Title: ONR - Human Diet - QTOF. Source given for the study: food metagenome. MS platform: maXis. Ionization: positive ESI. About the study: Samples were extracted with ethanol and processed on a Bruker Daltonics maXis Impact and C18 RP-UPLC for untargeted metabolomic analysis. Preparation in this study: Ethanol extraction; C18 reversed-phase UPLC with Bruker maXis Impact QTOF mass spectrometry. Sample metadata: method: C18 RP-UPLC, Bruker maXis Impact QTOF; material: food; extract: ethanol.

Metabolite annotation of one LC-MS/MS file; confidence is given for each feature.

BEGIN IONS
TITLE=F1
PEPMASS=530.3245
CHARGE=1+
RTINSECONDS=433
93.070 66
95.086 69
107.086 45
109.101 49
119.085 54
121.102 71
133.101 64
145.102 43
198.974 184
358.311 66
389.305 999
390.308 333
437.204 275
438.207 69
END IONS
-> Lipid: LPE 22:4 (C27H48NO7P, [M+H]+).
Annotated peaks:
  93.070 = C7H9+
  95.086 = C7H11+
  107.086 = C8H11+
  109.101 = C8H13+
  119.085 = C9H11+
  133.101 = C10H13+
  145.102 = C11H13+
  358.311 = C24H40NO+
  389.305 = C25H41O3+

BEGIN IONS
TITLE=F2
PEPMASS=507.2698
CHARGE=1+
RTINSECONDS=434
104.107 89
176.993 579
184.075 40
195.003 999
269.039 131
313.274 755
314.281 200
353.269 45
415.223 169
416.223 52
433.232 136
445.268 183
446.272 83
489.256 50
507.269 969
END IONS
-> [M+Na]+ of LPG 16:0, C22H45O9P.
Annotated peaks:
  176.993 = C3H7NaO5P+
  195.003 = C3H9NaO6P+
  313.274 = C19H37O3+
  353.269 = C21H37O4+
  433.232 = C19H39NaO7P+
  445.268 = C21H43NaO6P+
  507.269 = C22H45NaO9P+ (precursor)

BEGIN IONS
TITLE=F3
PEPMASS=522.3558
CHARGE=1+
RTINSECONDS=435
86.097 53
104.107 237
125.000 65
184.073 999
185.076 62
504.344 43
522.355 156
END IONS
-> LPC 18:1, C26H52NO7P, [M+H]+; lysophosphatidylcholine by its class-specific fragments.
Annotated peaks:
  86.097 = C5H12N+
  104.107 = C5H14NO+
  125.000 = C2H6O4P+
  184.073 = C5H15NO4P+
  504.344 = C26H51NO6P+
  522.355 = C26H53NO7P+ (precursor)

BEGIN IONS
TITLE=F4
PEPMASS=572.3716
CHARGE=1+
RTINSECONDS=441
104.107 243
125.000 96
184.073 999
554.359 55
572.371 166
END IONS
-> Fragments are those of a lysophosphatidylcholine. Mass fits LPC 22:4, C30H54NO7P, as [M+H]+.
Annotated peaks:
  104.107 = C5H14NO+
  125.000 = C2H6O4P+
  184.073 = C5H15NO4P+
  572.371 = C30H55NO7P+ (precursor)

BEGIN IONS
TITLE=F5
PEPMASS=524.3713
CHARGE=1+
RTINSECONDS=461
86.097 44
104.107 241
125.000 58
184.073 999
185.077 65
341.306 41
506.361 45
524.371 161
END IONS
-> LPC 18:0, C26H54NO7P, [M+H]+; lysophosphatidylcholine by its class-specific fragments.
Annotated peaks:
  86.097 = C5H12N+
  104.107 = C5H14NO+
  125.000 = C2H6O4P+
  184.073 = C5H15NO4P+
  341.306 = C21H41O3+
  506.361 = C26H53NO6P+
  524.371 = C26H55NO7P+ (precursor)
